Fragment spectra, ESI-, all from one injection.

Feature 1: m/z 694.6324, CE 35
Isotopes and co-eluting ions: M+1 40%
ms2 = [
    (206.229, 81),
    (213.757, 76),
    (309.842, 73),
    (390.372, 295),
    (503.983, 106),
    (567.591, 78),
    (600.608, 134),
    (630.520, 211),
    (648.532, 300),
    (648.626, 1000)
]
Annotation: Composition C43H84NO5-; not identified further. Class: Sphingolipids. Estimated probability 0.99. Retention time: 10.2 min.
Peak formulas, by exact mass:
  390.372 = C26H48NO-
  600.608 = C41H78NO-
  648.626 = C42H82NO3-

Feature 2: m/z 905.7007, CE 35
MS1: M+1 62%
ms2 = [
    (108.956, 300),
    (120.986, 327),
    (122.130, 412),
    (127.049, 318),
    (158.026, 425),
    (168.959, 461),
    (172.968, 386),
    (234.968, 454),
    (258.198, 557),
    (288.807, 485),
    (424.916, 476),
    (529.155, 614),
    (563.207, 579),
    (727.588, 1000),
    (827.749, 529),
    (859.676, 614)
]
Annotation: Unassigned. Retention time: 10.1 min.

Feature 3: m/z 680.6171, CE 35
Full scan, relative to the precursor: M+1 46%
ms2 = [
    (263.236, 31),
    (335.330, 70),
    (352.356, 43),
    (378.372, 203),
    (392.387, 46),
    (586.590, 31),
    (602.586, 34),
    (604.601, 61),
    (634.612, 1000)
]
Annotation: Composition C42H82NO5-; not identified further. Class: Sphingolipids. Estimated probability 1.00. Retention time: 10.2 min.
Peak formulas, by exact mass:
  335.330 = C23H43O-
  352.356 = C23H46NO-
  378.372 = C25H48NO-
  392.387 = C26H50NO-
  604.601 = C40H78NO2-
  634.612 = C41H80NO3-

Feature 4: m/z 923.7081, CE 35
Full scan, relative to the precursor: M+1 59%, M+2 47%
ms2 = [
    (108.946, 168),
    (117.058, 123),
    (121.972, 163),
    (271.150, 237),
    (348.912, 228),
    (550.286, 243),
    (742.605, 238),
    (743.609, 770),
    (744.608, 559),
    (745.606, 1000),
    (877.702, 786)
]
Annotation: No annotation. Retention time: 10.4 min.

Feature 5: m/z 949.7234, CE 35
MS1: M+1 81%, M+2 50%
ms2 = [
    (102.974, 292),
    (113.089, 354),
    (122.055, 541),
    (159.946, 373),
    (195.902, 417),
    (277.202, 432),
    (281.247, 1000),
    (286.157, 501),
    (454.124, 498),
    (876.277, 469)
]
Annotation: No annotation. Retention time: 10.4 min.

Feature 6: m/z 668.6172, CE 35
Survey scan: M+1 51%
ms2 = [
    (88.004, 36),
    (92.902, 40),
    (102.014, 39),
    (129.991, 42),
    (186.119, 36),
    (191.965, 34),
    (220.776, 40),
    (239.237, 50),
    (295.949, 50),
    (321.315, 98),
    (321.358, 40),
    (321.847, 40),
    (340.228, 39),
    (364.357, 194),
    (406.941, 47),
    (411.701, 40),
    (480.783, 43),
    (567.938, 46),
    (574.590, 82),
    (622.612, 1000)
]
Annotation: Composition C41H82NO5-; not identified further. Class: Sphingolipids. Estimated probability 1.00. Retention time: 10.1 min.
Peak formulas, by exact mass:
  239.237 = C16H31O-
  321.315 = C22H41O-
  364.357 = C24H46NO-
  574.590 = C39H76NO-
  622.612 = C40H80NO3-

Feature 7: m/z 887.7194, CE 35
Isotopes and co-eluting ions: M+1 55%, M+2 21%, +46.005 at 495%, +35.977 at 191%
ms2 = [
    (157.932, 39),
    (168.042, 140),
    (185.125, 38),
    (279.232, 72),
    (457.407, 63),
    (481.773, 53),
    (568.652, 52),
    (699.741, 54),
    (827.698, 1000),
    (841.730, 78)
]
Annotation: sphingomyelin; SM 44:1;O2; C49H99N2O6P; [M+HCOO]-. Sum composition; the individual chains are not resolved. Retention time: 10.2 min.
Peak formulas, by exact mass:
  168.042 = C4H11NO4P-
  279.232 = C18H31O2-
  457.407 = C31H53O2-
  827.698 = C48H96N2O6P-

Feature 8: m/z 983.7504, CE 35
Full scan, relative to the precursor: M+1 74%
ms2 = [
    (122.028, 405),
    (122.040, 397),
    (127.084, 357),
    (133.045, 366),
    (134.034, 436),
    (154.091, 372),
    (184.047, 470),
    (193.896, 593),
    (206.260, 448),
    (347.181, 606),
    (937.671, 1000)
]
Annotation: Not annotated. Retention time: 10.3 min.

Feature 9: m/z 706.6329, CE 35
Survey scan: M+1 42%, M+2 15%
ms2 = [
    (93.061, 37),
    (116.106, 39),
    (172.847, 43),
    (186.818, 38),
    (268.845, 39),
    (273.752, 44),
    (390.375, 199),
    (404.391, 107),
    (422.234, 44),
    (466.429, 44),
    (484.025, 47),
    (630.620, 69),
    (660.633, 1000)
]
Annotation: [M+HCOO]- of Cer 43:2;O2, C43H83NO3. Estimated probability 0.95. Retention time: 10.1 min.
Peak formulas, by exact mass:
  390.375 = C26H48NO-
  404.391 = C27H50NO-
  466.429 = C29H56NO3-
  630.620 = C42H80NO2-
  660.633 = C43H82NO3-

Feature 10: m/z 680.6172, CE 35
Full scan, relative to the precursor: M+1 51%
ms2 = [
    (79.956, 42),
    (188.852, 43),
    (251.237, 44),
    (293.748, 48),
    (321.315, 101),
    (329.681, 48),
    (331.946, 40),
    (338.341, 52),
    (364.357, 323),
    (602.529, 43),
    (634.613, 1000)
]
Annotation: Composition C42H82NO5-; not identified further. Class: Sphingolipids. Estimated probability 1.00. Retention time: 10.0 min.
Peak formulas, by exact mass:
  251.237 = C17H31O-
  321.315 = C22H41O-
  338.341 = C22H44NO-
  364.357 = C24H46NO-
  634.613 = C41H80NO3-

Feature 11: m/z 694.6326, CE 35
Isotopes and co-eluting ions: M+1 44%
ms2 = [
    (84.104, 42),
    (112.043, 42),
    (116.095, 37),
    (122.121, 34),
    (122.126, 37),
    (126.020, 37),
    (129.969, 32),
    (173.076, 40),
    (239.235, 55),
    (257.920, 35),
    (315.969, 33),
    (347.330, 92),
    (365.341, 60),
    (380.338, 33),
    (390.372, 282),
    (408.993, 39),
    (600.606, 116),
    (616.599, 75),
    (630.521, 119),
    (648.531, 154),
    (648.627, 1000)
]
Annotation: Composition C43H84NO5-; not identified further. Class: Sphingolipids. Estimated probability 1.00. Retention time: 10.1 min.
Peak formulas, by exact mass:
  239.235 = C16H31O-
  347.330 = C24H43O-
  365.341 = C24H45O2-
  390.372 = C26H48NO-
  600.606 = C41H78NO-
  616.599 = C41H78NO2-
  648.627 = C42H82NO3-

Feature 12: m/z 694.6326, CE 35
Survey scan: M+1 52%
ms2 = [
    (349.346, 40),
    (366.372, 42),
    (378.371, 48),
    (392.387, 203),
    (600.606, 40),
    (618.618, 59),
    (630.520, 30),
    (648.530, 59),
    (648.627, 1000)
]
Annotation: Composition C43H84NO5-; not identified further. Class: Sphingolipids. Estimated probability 1.00. Retention time: 10.4 min.
Peak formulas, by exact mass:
  366.372 = C24H48NO-
  378.371 = C25H48NO-
  392.387 = C26H50NO-
  600.606 = C41H78NO-
  618.618 = C41H80NO2-
  648.627 = C42H82NO3-

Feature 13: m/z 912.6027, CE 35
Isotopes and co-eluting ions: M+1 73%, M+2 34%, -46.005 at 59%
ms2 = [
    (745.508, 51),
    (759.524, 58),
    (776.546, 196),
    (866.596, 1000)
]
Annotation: No annotation. Retention time: 10.3 min.

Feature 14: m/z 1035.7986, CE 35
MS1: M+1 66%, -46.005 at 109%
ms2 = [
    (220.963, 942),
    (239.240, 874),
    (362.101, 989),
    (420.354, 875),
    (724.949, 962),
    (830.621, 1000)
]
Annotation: Unassigned. Retention time: 10.2 min.

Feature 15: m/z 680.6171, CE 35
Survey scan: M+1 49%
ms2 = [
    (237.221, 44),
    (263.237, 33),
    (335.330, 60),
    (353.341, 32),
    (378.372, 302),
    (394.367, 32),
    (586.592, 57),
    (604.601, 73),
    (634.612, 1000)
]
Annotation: Composition C42H82NO5-; not identified further. Class: Sphingolipids. Estimated probability 1.00. Retention time: 10.1 min.
Peak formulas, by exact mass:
  237.221 = C16H29O-
  335.330 = C23H43O-
  378.372 = C25H48NO-
  586.592 = C40H76NO-
  604.601 = C40H78NO2-
  634.612 = C41H80NO3-

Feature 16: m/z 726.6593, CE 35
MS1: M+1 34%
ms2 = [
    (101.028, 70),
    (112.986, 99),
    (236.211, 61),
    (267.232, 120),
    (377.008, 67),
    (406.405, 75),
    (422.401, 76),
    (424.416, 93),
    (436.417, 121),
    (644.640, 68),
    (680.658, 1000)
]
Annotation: Ion C44H88NO6-, likely [M+HCOO]- of C43H87NO4; structure open. Class: Sphingolipids. Estimated probability 0.96. Retention time: 10.4 min.
Peak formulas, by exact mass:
  267.232 = C17H31O2-
  406.405 = C27H52NO-
  422.401 = C27H52NO2-
  424.416 = C27H54NO2-
  436.417 = C28H54NO2-
  680.658 = C43H86NO4-

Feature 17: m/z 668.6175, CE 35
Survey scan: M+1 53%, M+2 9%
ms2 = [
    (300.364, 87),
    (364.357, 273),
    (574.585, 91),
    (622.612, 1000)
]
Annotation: Composition C41H82NO5-; not identified further. Class: Sphingolipids. Estimated probability 1.00. Retention time: 10.2 min.
Peak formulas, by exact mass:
  364.357 = C24H46NO-
  574.585 = C39H76NO-
  622.612 = C40H80NO3-

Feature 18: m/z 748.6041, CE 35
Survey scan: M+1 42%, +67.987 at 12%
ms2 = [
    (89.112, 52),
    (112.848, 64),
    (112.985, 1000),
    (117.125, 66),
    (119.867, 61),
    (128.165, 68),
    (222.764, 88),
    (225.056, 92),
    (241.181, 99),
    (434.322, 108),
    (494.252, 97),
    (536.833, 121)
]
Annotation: Composition C43H83NNaO7-; not identified further. This ion alone may not settle the call. Estimated probability 0.98. Retention time: 10.2 min.
Peak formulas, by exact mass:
  112.985 = C2H2NaO4-
  241.181 = C14H25O3-
  434.322 = C24H45NNaO4-

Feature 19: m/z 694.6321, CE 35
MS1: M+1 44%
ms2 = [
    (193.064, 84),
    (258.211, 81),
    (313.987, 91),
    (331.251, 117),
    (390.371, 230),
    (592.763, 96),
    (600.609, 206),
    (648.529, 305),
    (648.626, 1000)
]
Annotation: Composition C43H84NO5-; not identified further. Class: Sphingolipids. Estimated probability 0.99. Retention time: 10.1 min.
Peak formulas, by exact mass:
  390.371 = C26H48NO-
  600.609 = C41H78NO-
  648.626 = C42H82NO3-

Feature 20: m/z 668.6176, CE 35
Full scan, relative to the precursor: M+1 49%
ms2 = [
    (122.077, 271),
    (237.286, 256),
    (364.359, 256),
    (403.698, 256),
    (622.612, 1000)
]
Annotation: Composition C41H82NO5-; not identified further. Class: Sphingolipids. Estimated probability 0.93. Retention time: 10.2 min.
Peak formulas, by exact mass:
  364.359 = C24H46NO-
  622.612 = C40H80NO3-

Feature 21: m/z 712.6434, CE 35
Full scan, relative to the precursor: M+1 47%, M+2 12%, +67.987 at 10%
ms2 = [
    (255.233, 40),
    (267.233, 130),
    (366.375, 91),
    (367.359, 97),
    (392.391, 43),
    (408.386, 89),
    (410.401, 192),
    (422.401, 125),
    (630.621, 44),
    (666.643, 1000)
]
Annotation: Ion C43H86NO6-, likely [M+HCOO]- of C42H85NO4; structure open. Class: Sphingolipids. Estimated probability 0.95. Retention time: 10.1 min.
Peak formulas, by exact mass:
  267.233 = C17H31O2-
  366.375 = C24H48NO-
  367.359 = C24H47O2-
  392.391 = C26H50NO-
  408.386 = C26H50NO2-
  410.401 = C26H52NO2-
  422.401 = C27H52NO2-
  630.621 = C42H80NO2-
  666.643 = C42H84NO4-

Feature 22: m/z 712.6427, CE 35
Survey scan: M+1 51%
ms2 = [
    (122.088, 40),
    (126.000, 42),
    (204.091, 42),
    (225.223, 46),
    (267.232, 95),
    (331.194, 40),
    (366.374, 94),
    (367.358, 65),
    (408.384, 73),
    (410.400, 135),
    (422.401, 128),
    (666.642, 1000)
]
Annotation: Ion C43H86NO6-, likely [M+HCOO]- of C42H85NO4; structure open. Class: Sphingolipids. Estimated probability 0.96. Retention time: 10.2 min.
Peak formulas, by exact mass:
  225.223 = C15H29O-
  267.232 = C17H31O2-
  366.374 = C24H48NO-
  367.358 = C24H47O2-
  408.384 = C26H50NO2-
  410.400 = C26H52NO2-
  422.401 = C27H52NO2-
  666.642 = C42H84NO4-

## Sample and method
MS platform: Obitrap ID-X Tribrid
Study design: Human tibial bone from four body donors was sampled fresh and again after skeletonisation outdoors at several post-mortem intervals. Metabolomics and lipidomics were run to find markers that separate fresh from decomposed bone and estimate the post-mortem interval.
Run type: pooled QC
Method: HILIC, negative ESI, metabolomics
Sample: material: Bone
Project: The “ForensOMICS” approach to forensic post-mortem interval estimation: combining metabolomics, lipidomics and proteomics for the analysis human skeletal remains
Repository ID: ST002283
